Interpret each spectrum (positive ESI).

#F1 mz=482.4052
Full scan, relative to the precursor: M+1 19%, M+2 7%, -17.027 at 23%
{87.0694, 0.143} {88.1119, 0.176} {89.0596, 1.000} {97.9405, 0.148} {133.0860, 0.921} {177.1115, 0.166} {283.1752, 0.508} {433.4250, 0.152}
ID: C25H56NO7+; most likely C25H52O7 as [M+NH4]+. No structure assigned. Retention 1086 s. CE 30.
Peaks:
283.1752 C12H27O7+ loss of C13H29N
Possible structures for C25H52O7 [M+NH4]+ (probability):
CCCCCCCCCCCCCOCCOCCOCCOCCOCCOCCO (0.28)
CCCCCCCCCCCC(C)OCCOCCOCCOCCOCCOCCO (in silico) (0.06)
other (0.66)

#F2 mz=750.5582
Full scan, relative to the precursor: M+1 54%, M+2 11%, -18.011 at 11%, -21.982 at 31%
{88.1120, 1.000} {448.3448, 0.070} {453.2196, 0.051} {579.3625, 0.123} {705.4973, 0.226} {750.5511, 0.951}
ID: No annotation. Retention 1087 s. CE 30.

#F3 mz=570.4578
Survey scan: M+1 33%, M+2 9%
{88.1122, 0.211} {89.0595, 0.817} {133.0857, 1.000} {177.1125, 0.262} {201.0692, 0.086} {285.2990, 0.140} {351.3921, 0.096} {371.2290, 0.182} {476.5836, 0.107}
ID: Ion formula C29H64NO9+; adduct and structure open. Retention 1087 s. CE 30.
Peaks:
89.0595 C4H9O2+
133.0857 C6H13O3+
177.1125 C8H17O4+

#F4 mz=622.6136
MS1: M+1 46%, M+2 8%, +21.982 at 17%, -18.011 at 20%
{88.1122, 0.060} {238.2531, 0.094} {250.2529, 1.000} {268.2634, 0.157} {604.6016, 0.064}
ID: C40H80NO3+; most likely C40H79NO3 as [M+H]+. No structure assigned. Retention 1086 s. CE 30.
Peaks:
88.1122 C5H14N+
238.2531 C16H32N+
250.2529 C17H32N+
268.2634 C17H34NO+
604.6016 C40H78NO2+ loss of H2O

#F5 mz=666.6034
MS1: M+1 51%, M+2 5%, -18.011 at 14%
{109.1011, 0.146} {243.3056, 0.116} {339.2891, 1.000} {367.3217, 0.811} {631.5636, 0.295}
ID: diacylglycerol; DG 18:1_20:1; C41H76O5; [M+NH4]+. Retention 1086 s. CE 30.
Peaks:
109.1011 C8H13+
339.2891 C21H39O3+
631.5636 C41H75O4+ loss of H2O + NH3

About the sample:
Source: Caenorhabditis elegans
Mass spectrometer: Thermo Orbitrap ID-X Tribrid
Study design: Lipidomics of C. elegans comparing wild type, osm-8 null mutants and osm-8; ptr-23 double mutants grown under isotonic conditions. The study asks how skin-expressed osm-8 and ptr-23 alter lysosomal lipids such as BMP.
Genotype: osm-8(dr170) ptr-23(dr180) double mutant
Method: positive mode lipidomics, C18
Time: day 1 adult
Material: whole worms (day 1 adults)
Medium: NGM plates with OP50, 51 mM NaCl
Study: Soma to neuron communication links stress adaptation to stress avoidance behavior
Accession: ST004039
